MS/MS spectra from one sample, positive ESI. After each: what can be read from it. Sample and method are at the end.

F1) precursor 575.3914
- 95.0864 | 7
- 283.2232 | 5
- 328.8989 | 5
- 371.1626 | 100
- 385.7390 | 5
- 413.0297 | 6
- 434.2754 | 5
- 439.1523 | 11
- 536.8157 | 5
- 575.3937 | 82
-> No confident match or formula. RT 11.8 min.

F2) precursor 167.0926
- 109.0764 | 9 = C6H9N2+
- 124.0871 | 6 = C6H10N3+
- 125.0824 | 100 = C5H9N4+
- 126.1028 | 4
- 150.1026 | 14
- 167.0927 | 10 = C7H11N4O+ (precursor)
-> Ion C7H11N4O+, likely [M+H]+ of C7H10N4O; structure open. Class: Organonitrogen compounds. Estimated probability 0.91. RT 11.5 min.
Possible structures for C7H10N4O [M+H]+ (probability): CC(=O)Nc1nc(C)nc(C)n1 (in silico) (9%); CC(=O)Nc1nnc(C)c(C)n1 (in silico) (5%); N-(4-amino-2-methylpyrimidin-5-yl)acetamide, CC(=O)Nc1cnc(C)nc1N (4%); none of these (82%)

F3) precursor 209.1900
- 93.0703 | 6 = C7H9+
- 95.0859 | 6 = C7H11+
- 97.0650 | 4 = C6H9O+
- 107.0860 | 6 = C8H11+
- 109.1014 | 6 = C8H13+
- 111.0810 | 8 = C7H11O+
- 121.1014 | 8 = C9H13+
- 125.0962 | 5 = C8H13O+
- 139.1117 | 15 = C9H15O+
- 209.1900 | 100 = C14H25O+ (precursor)
-> Composition C14H25O+; not identified further. Estimated probability 1.00. RT 10.8 min.

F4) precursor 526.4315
- 85.1019 | 9 = C6H13+
- 89.0603 | 100
- 109.1017 | 3
- 131.0704 | 3
- 133.0861 | 77
- 177.1122 | 13
- 239.1490 | 4 = C10H23O6+
- 283.1749 | 3
- 327.2019 | 29 = C14H31O8+
-> Ion C27H60NO8+, likely [M+NH4]+ of C27H56O8; structure open. Class: Organooxygen compounds. Estimated probability 0.98. RT 11.0 min.
Possible structures for C27H56O8 [M+NH4]+ (probability): CCCCCCCCCCCCCOCCOCCOCCOCCOCCOCCOCCO (19%); CCCCCCCCCCCC(C)OCCOCCOCCOCCOCCOCCOCCO (in silico) (10%); none of these (71%)

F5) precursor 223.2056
- 83.0497 | 8 = C5H7O+
- 97.0650 | 8 = C6H9O+
- 107.0857 | 9 = C8H11+
- 111.0808 | 9 = C7H11O+
- 121.1015 | 9 = C9H13+
- 125.0962 | 31 = C8H13O+
- 139.1118 | 28 = C9H15O+
- 149.0231 | 12
- 153.1275 | 12 = C10H17O+
- 223.2057 | 100 = C15H27O+ (precursor)
-> Ion C15H27O+, likely [M+H]+ of C15H26O; structure open. Estimated probability 0.96. RT 10.8 min.

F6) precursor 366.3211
- 85.1018 | 20 = C6H13+
- 87.0446 | 18 = C4H7O2+
- 89.0603 | 100
- 103.0758 | 18 = C5H11O2+
- 133.0861 | 38
- 147.1016 | 17 = C7H15O3+
- 151.0966 | 7 = C6H15O4+
- 177.1125 | 9
- 195.1228 | 45 = C8H19O5+
- 349.2951 | 31 = C19H41O5+
-> Ion C19H44NO5+, likely [M+NH4]+ of C19H40O5; structure open. Class: Organooxygen compounds. Estimated probability 0.96. RT 11.1 min.
Possible structures for C19H40O5 [M+NH4]+ (probability): 2-[2-[2-(2-undecoxyethoxy)ethoxy]ethoxy]ethanol, CCCCCCCCCCCOCCOCCOCCOCCO (49%); none of these (51%)

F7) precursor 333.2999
- 83.0862 | 31 = C6H11+
- 85.1018 | 91 = C6H13+
- 89.0602 | 100
- 97.1016 | 7 = C7H13+
- 107.0709 | 6 = C4H11O3+
- 107.0861 | 7 = C8H11+
- 117.0916 | 5 = C6H13O2+
- 133.0861 | 20
- 151.0965 | 51 = C6H15O4+
- 301.2165 | 8
-> Ion C19H41O4+, likely [M+H]+ of C19H40O4; structure open. Class: Organooxygen compounds. Estimated probability 0.95. RT 10.9 min.
Possible structures for C19H40O4 [M+H]+ (probability): 2-[2-(2-tridecoxyethoxy)ethoxy]ethanol, CCCCCCCCCCCCCOCCOCCOCCO (51%); none of these (49%)

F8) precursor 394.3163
- 85.1018 | 7 = C6H13+
- 87.0446 | 4 = C4H7O2+
- 89.0602 | 16 = C4H9O2+
- 117.0549 | 100 = C5H9O3+
- 161.0808 | 3
- 163.0965 | 6 = C7H15O4+
- 223.1176 | 16 = C9H19O6+
- 243.2318 | 3
-> Ion C20H44NO6+, likely [M+NH4]+ of C20H40O6; structure open. Class: Carboxylic acids and derivatives. Estimated probability 0.98. RT 11.0 min.
Possible structures for C20H40O6 [M+NH4]+ (probability): CCCCCCCCCCCOCCOCCOCCOCC(=O)OC (in silico) (12%); none of these (88%)

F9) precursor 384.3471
- 81.0705 | 24 = C6H9+
- 83.0861 | 34 = C6H11+
- 95.0860 | 27 = C7H11+
- 97.1016 | 36 = C7H13+
- 109.1015 | 16 = C8H13+
- 121.1014 | 16 = C9H13+
- 135.1169 | 20 = C10H15+
- 303.3044 | 24 = C22H39+
- 321.3152 | 35 = C22H41O+
- 338.3416 | 100 = C22H44NO+
-> Ion C23H46NO3+, likely [M+H]+ of C23H45NO3; structure open. Estimated probability 0.98. RT 11.5 min.
Possible structures for C23H45NO3 [M+H]+ (probability): 23-amino-23-oxotricosanoic acid, NC(=O)CCCCCCCCCCCCCCCCCCCCCC(=O)O (14%); none of these (86%)

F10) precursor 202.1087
- 79.0297 | 12 = C4H3N2+
- 93.0453 | 13 = C5H5N2+
- 120.0558 | 25 = C6H6N3+
- 121.0637 | 7
- 134.0714 | 9 = C7H8N3+
- 161.0822 | 100 = C8H9N4+
- 162.0901 | 7
- 175.0980 | 8 = C9H11N4+
- 179.0928 | 17
- 202.1087 | 43 = C10H12N5+ (precursor)
-> Composition C10H12N5+; not identified further. Estimated probability 0.99. RT 11.6 min.

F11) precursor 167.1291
- 83.0609 | 3
- 109.0764 | 10 = C6H9N2+
- 111.0920 | 4
- 112.0874 | 3
- 124.0871 | 7 = C6H10N3+
- 125.0824 | 100 = C5H9N4+
- 126.1026 | 5 = C6H12N3+
- 150.1026 | 16 = C8H12N3+
- 167.1291 | 16 = C8H15N4+ (precursor)
-> Ion C8H15N4+, likely [M+H]+ of C8H14N4; structure open. Estimated probability 0.89. RT 11.6 min.

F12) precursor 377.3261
- 85.1018 | 15 = C6H13+
- 89.0603 | 100
- 107.0707 | 6 = C4H11O3+
- 133.0861 | 38
- 151.0967 | 7 = C6H15O4+
- 177.1124 | 7
- 195.1229 | 23 = C8H19O5+
- 377.3256 | 5 = C21H45O5+ (precursor)
-> Composition C21H45O5+; not identified further. Class: Organooxygen compounds. Estimated probability 1.00. RT 11.1 min.

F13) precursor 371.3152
- 83.0498 | 12 = C5H7O+
- 101.0602 | 64 = C5H9O2+
- 111.0444 | 63 = C6H7O2+
- 129.0548 | 100 = C6H9O3+
- 147.0653 | 97 = C6H11O4+
-> Tentative: Di(2-ethylhexyl) adipate (C22H42O4, [M+H]+), C(CCCC(=O)OCC(CC)CCCC)C(=O)OCC(CC)CCCC, or a close isomer. Belongs to Lipids and lipid-like molecules > Fatty Acyls. RT 11.8 min.

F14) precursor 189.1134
- 106.9050 | 34
- 107.0608 | 84 = C6H7N2+
- 121.0763 | 4 = C7H9N2+
- 147.0668 | 4
- 147.9311 | 20
- 148.0870 | 100 = C8H10N3+
- 149.0946 | 6
- 172.0873 | 8 = C10H10N3+
- 174.0774 | 4
- 189.1137 | 76 = C10H13N4+ (precursor)
-> Composition C10H13N4+; not identified further. Estimated probability 0.98. RT 11.7 min.

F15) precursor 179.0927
- 81.0453 | 8 = C4H5N2+
- 95.0609 | 28 = C5H7N2+
- 96.0561 | 7 = C4H6N3+
- 97.0765 | 10 = C5H9N2+
- 110.0717 | 8 = C5H8N3+
- 136.0871 | 11 = C7H10N3+
- 137.0822 | 100 = C6H9N4+
- 138.1025 | 13
- 162.1025 | 12
- 179.0934 | 23 = C8H11N4O+ (precursor)
-> Composition C8H11N4O+; not identified further. Estimated probability 0.96. RT 11.6 min.

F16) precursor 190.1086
- 80.0501 | 17 = C5H6N+
- 108.0562 | 13 = C5H6N3+
- 122.0716 | 13 = C6H8N3+
- 124.0871 | 14 = C6H10N3+
- 148.0873 | 12 = C8H10N3+
- 148.9961 | 17
- 149.0820 | 100 = C7H9N4+
- 167.0067 | 17
- 173.0822 | 15 = C9H9N4+
- 190.1094 | 39 = C9H12N5+ (precursor)
-> Composition C9H12N5+; not identified further. Estimated probability 0.99. RT 11.7 min.

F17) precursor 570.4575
- 85.1018 | 3
- 87.0446 | 5 = C4H7O2+
- 89.0603 | 100 = C4H9O2+
- 95.0863 | 3
- 133.0861 | 74 = C6H13O3+
- 177.1125 | 22 = C8H17O4+
- 221.1374 | 3
- 283.1751 | 3
- 371.2281 | 27 = C16H35O9+
-> Ion C29H64NO9+, likely [M+NH4]+ of C29H60O9; structure open. Class: Organooxygen compounds. Estimated probability 0.95. RT 11.0 min.
Possible structures for C29H60O9 [M+NH4]+ (probability): CCCCCCCCCCCC(C)OCCOCCOCCOCCOCCOCCOCCOCCO (26%); CCCCCCCCCCCCCOCCOCCOCCOCCOCCOCCOCCOCCO (14%); CCCCCCCCCCC(CC)OCCOCCOCCOCCOCCOCCOCCOCCO (in silico) (4%); CCCCCCC(CCCCCC)OCCOCCOCCOCCOCCOCCOCCOCCO (in silico) (3%); none of these (53%)

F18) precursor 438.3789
- 83.0862 | 22 = C6H11+
- 85.1018 | 100 = C6H13+
- 89.0603 | 85
- 131.1068 | 22 = C7H15O2+
- 133.0860 | 28
- 157.1224 | 14 = C9H17O2+
- 158.1259 | 11
- 239.1489 | 18 = C10H23O6+
- 287.2576 | 19
- 421.3523 | 24 = C23H49O6+
-> Ion C23H52NO6+, likely [M+NH4]+ of C23H48O6; structure open. Class: Organooxygen compounds. Estimated probability 0.96. RT 10.8 min.

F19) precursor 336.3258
- 81.0705 | 96 = C6H9+
- 83.0861 | 56 = C6H11+
- 95.0860 | 100 = C7H11+
- 97.1017 | 44 = C7H13+
- 109.1015 | 71 = C8H13+
- 121.1015 | 33 = C9H13+
- 123.1169 | 32 = C9H15+
- 301.2886 | 44
- 319.2996 | 71 = C22H39O+
- 336.3264 | 30 = C22H42NO+ (precursor)
-> Ion C22H42NO+, likely [M+H]+ of C22H41NO; structure open. Estimated probability 0.95. RT 11.8 min.

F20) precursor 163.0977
- 81.0453 | 34 = C4H5N2+
- 82.0532 | 38
- 95.0609 | 14 = C5H7N2+
- 97.0765 | 18 = C5H9N2+
- 121.0762 | 6 = C7H9N2+
- 122.0715 | 100 = C6H8N3+
- 123.0793 | 32 = C6H9N3+•
- 136.0870 | 47 = C7H10N3+
- 140.0819 | 12
- 163.0978 | 93 = C8H11N4+ (precursor)
-> Composition C8H11N4+; not identified further. Estimated probability 1.00. RT 11.4 min.

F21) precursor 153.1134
- 85.0766 | 16 = C4H9N2+
- 95.0609 | 25 = C5H7N2+
- 109.0764 | 8 = C6H9N2+
- 110.0717 | 33 = C5H8N3+
- 111.0799 | 18
- 111.0919 | 30 = C6H11N2+
- 112.0873 | 100 = C5H10N3+
- 126.1028 | 5 = C6H12N3+
- 136.0870 | 37 = C7H10N3+
- 153.1134 | 74 = C7H13N4+ (precursor)
-> Composition C7H13N4+; not identified further. Estimated probability 1.00. RT 11.6 min.

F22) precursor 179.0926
- 95.0609 | 27 = C5H7N2+
- 96.0563 | 6 = C4H6N3+
- 97.0766 | 6 = C5H9N2+
- 110.0720 | 6 = C5H8N3+
- 136.0872 | 6 = C7H10N3+
- 137.0823 | 100 = C6H9N4+
- 138.1028 | 8
- 161.0824 | 6 = C8H9N4+
- 162.1026 | 7
- 179.0934 | 20 = C8H11N4O+ (precursor)
-> Composition C8H11N4O+; not identified further. Estimated probability 0.96. RT 11.2 min.

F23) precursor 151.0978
- 81.0453 | 5 = C4H5N2+
- 83.0610 | 12 = C4H7N2+
- 84.0561 | 4 = C3H6N3+
- 93.0452 | 5 = C5H5N2+
- 109.0764 | 12 = C6H9N2+
- 110.0717 | 61 = C5H8N3+
- 111.0795 | 75
- 124.0871 | 19 = C6H10N3+
- 134.0714 | 19 = C7H8N3+
- 151.0977 | 100 = C7H11N4+ (precursor)
-> Composition C7H11N4+; not identified further. Estimated probability 0.99. RT 11.7 min.

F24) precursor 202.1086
- 79.0297 | 12 = C4H3N2+
- 93.0453 | 17 = C5H5N2+
- 120.0560 | 24 = C6H6N3+
- 121.0638 | 8
- 134.0710 | 8 = C7H8N3+
- 161.0822 | 100 = C8H9N4+
- 162.0900 | 6
- 175.0979 | 10 = C9H11N4+
- 179.0928 | 18
- 202.1087 | 53 = C10H12N5+ (precursor)
-> Composition C10H12N5+; not identified further. Estimated probability 0.99. RT 12.0 min.

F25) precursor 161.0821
- 79.0297 | 16 = C4H3N2+
- 93.0453 | 23 = C5H5N2+
- 95.0608 | 4
- 107.0608 | 4 = C6H7N2+
- 119.0607 | 4 = C7H7N2+
- 120.0559 | 79 = C6H6N3+
- 121.0638 | 91 = C6H7N3+•
- 134.0716 | 18 = C7H8N3+
- 138.0663 | 18
- 161.0824 | 100 = C8H9N4+ (precursor)
-> Composition C8H9N4+; not identified further. Estimated probability 1.00. RT 11.3 min.

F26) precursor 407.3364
- 85.1018 | 13 = C6H13+
- 89.0603 | 100
- 97.1017 | 5 = C7H13+
- 133.0862 | 44
- 177.1129 | 8
- 195.1219 | 5
- 239.1481 | 12
- 364.3129 | 5
- 407.3389 | 4 = C22H47O6+ (precursor)
-> C22H46O6, [M+H]+: Laureth-5 or an isomer (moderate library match). CCCCCCCCCCCCOCCOCCOCCOCCOCCO Chain, branch and double-bond positions are not determined. Class: Organooxygen compounds. RT 10.9 min.

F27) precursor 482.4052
- 83.0862 | 18 = C6H11+
- 85.1018 | 100 = C6H13+
- 87.0445 | 12 = C4H7O2+
- 89.0603 | 52
- 99.1175 | 12 = C7H15+
- 101.0602 | 15 = C5H9O2+
- 133.0862 | 27
- 141.1639 | 15 = C10H21+
- 151.0967 | 15 = C6H15O4+
- 273.2427 | 26
-> Ion C25H56NO7+, likely [M+NH4]+ of C25H52O7; structure open. Class: Organooxygen compounds. Estimated probability 0.93. RT 10.8 min.

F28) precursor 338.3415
- 81.0705 | 41 = C6H9+
- 83.0861 | 63 = C6H11+
- 95.0860 | 52 = C7H11+
- 97.1016 | 70 = C7H13+
- 109.1016 | 31 = C8H13+
- 111.1172 | 34 = C8H15+
- 135.1170 | 39 = C10H15+
- 303.3047 | 39 = C22H39+
- 321.3153 | 43 = C22H41O+
- 338.3417 | 100 = C22H44NO+ (precursor)
-> Composition C22H44NO+; not identified further. Class: Fatty Acyls. Estimated probability 1.00. RT 11.5 min.

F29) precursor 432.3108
- 93.0703 | 13 = C7H9+
- 107.0858 | 13 = C8H11+
- 109.1015 | 26 = C8H13+
- 119.0858 | 28 = C9H11+
- 121.1014 | 13 = C9H13+
- 149.1329 | 18 = C11H17+
- 151.1117 | 15 = C10H15O+
- 396.2913 | 27 = C26H38NO2+
- 414.3001 | 100 = C26H40NO3+
- 432.3113 | 48 = C26H42NO4+ (precursor)
-> Composition C26H42NO4+; not identified further. Estimated probability 1.00. RT 11.4 min.

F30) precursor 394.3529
- 83.0862 | 25 = C6H11+
- 85.0654 | 8 = C5H9O+
- 85.1018 | 72 = C6H13+
- 89.0603 | 100
- 97.1018 | 11 = C7H13+
- 133.0861 | 51
- 151.0965 | 9 = C6H15O4+
- 177.1125 | 13
- 195.1228 | 75 = C8H19O5+
- 377.3262 | 62 = C21H45O5+
-> Ion C21H48NO5+, likely [M+NH4]+ of C21H44O5; structure open. Class: Organooxygen compounds. Estimated probability 0.97. RT 10.8 min.
Possible structures for C21H44O5 [M+NH4]+ (probability): 2-[2-[2-(2-tridecoxyethoxy)ethoxy]ethoxy]ethanol, CCCCCCCCCCCCCOCCOCCOCCOCCO (39%); 2-[2-[2-[2-(11-methyldodecoxy)ethoxy]ethoxy]ethoxy]ethanol, CC(C)CCCCCCCCCCOCCOCCOCCOCCO (11%); CCCCCCCCCC(C)CCOCCOCCOCCOCCO (in silico) (3%); none of these (47%)

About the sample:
Source given for the study: environmental samples
MS platform: Q Exactive
Preparation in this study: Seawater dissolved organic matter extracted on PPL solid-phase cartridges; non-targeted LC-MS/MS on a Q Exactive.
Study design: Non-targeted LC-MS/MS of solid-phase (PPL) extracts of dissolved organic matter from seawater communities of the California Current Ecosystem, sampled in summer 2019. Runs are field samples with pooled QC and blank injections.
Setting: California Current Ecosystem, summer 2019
Extract: PPL solid-phase extraction
Material: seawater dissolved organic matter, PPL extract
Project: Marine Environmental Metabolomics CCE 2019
